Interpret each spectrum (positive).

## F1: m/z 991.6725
60.0812 4
86.0965 12 C5H12N+
104.1070 100 C5H14NO+
125.0001 4
184.0734 95 C5H15NO4P+
313.2750 2
478.3278 9 C24H49NO6P+
496.3398 41 C24H51NO7P+
497.3434 3
Assignment: The ion is C48H101N2O14P2+. Retention 6.3 min.

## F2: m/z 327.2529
57.0704 19 C4H9+
67.0546 28 C5H7+
69.0703 35 C5H9+
81.0701 76 C6H9+
83.0857 24 C6H11+
95.0856 100 C7H11+
97.1013 20 C7H13+
109.1013 60 C8H13+
123.1169 27 C9H15+
327.2532 53 precursor
Assignment: The ion is C19H35O4+. Retention 6.2 min.

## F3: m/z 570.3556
60.0813 7 C3H10N+
86.0966 24 C5H12N+
104.1070 91 C5H14NO+
124.9999 9 C2H6O4P+
184.0735 100 C5H15NO4P+
185.0772 2
552.3443 3
570.3560 5 precursor
Assignment: [M+H]+ of LPC 22:5, C30H52NO7P (rule-based lipid annotation). The chain is known only by its carbons and double bonds. Retention 6.2 min.

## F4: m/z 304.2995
58.0656 23 C3H8N+
91.0543 67 C7H7+
92.0576 2
212.2374 33 C14H30N+ (C7H8 lost)
213.2407 2
304.2996 100 precursor
Assignment: Benzododecinium, CCCCCCCCCCCC[N+](C)(C)Cc1ccccc1 or a close isomer (C21H38N, [M]+). Retention 6.2 min.
Chance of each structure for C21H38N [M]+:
  0.97 Benzododecinium, CCCCCCCCCCCC[N+](C)(C)Cc1ccccc1
  0.03 not listed

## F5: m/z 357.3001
69.0702 100 C5H9+
81.0701 74 C6H9+
83.0857 90 C6H11+
95.0855 97 C7H11+
97.1012 66 C7H13+
121.1012 80 C9H13+
135.1167 66 C10H15+
247.2418 54 C18H31+ (C3H10O4 lost)
265.2522 93 C18H33O+ (C3H8O3 lost)
339.2896 62 C21H39O3+ (H2O lost)
Assignment: Lipid MG 18:1 (C21H40O4, [M+H]+); chains and positions are not fixed. Retention 6.3 min.

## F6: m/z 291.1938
67.0546 14 C5H7+
93.0702 11 C7H9+ (C11H18O3 lost)
95.0856 8 C7H11+ (C11H16O3 lost)
107.0856 9 C8H11+ (C10H16O3 lost)
109.1015 9 C8H13+ (C10H14O3 lost)
165.0912 38 C10H13O2+ (C8H14O lost)
171.0429 8
184.0740 8
227.0957 13
291.1939 100 precursor
Assignment: The ion is C18H27O3+. May be an in-source fragment. Retention 6.2 min.

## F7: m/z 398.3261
60.0813 12 C3H10N+
81.0700 2
85.0286 100 C4H5O2+
144.1023 3
339.1646 3
339.2536 3
379.3149 7
380.3177 5 C23H42NO3+ (H2O lost)
398.3269 37 precursor
Assignment: [M+H]+ of CAR 16:1, C23H43NO4 (rule-based lipid annotation). The chain is known only by its carbons and double bonds. Retention 6.3 min.

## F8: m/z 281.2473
57.0704 56 C4H9+
67.0547 47 C5H7+
71.0859 42 C5H11+
81.0701 83 C6H9+
83.0858 31 C6H11+ (C12H22O2 lost)
95.0856 100 C7H11+ (C11H22O2 lost)
107.0857 38 C8H11+ (C10H22O2 lost)
109.1013 54 C8H13+ (C10H20O2 lost)
123.1170 28 C9H15+ (C9H18O2 lost)
281.2464 35 precursor
Assignment: The ion is C18H33O2+. Retention 6.2 min.
Chance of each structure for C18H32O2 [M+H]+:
  0.06 octadec-9-ene-2,5-dione, CCCCCCCCC=CCCCC(=O)CCC(C)=O
  0.94 not listed

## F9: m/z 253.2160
67.0546 28 C5H7+ (C11H22O2 lost)
69.0703 46 C5H9+ (C11H20O2 lost)
81.0701 68 C6H9+ (C10H20O2 lost)
83.0857 42 C6H11+ (C10H18O2 lost)
95.0856 100 C7H11+ (C9H18O2 lost)
97.1013 25 C7H13+ (C9H16O2 lost)
109.1013 57 C8H13+ (C8H16O2 lost)
123.1168 20 C9H15+ (C7H14O2 lost)
135.1169 31 C10H15+ (C6H14O2 lost)
253.2163 21 precursor
Assignment: The ion is C16H29O2+. Retention 6.3 min.

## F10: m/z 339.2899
57.0705 29 C4H9+
69.0702 51 C5H9+
81.0703 44 C6H9+
83.0857 44 C6H11+
95.0856 55 C7H11+
109.1012 46 C8H13+
111.0441 40 C6H7O2+
121.1011 34 C9H13+
321.2443 35
339.2898 100 precursor
Assignment: The ion is C21H39O3+. Retention 6.3 min.

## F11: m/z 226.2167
69.0702 92 C5H9+ (C9H19NO lost)
83.0857 53 C6H11+ (C8H17NO lost)
95.0856 38 C7H11+ (C7H17NO lost)
97.1013 49 C7H13+ (C7H15NO lost)
109.1012 32 C8H13+ (C6H15NO lost)
111.1169 32 C8H15+ (C6H13NO lost)
135.1168 41
191.1795 76 C14H23+ (H2O + NH3 lost)
209.1901 43 C14H25O+ (NH3 lost)
226.2167 100 precursor
Assignment: Level 3: related to FA 18:1 amide, with -C4H8 (-56.0626 Da). Formula C14H27NO, [M+H]+. Reads as C4H8 fewer (shorter chain). Retention 6.3 min.

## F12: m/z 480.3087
69.0702 12 C5H9+
81.0702 9 C6H9+
83.0858 11 C6H11+
95.0856 12 C7H11+
97.1013 9 C7H13+
109.1011 6 C8H13+
121.1013 7 C9H13+
135.1169 8 C10H15+
339.2898 100 C21H39O3+ (C2H8NO4P lost)
340.2928 8
Assignment: Lipid: LPE 18:1 (C23H46NO7P, [M+H]+). Double-bond position and branching are not determined. Retention 6.3 min.

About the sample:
Species: Mus musculus
Mass spectrometer: Q Exactive
Run details: extract: methanol-water (4:1); material: serum; treatment: sleep deprivation; strain: C57BL/6N; method: C18 reverse phase, positive mode, Q Exactive
Title: ONR Primary - plasma
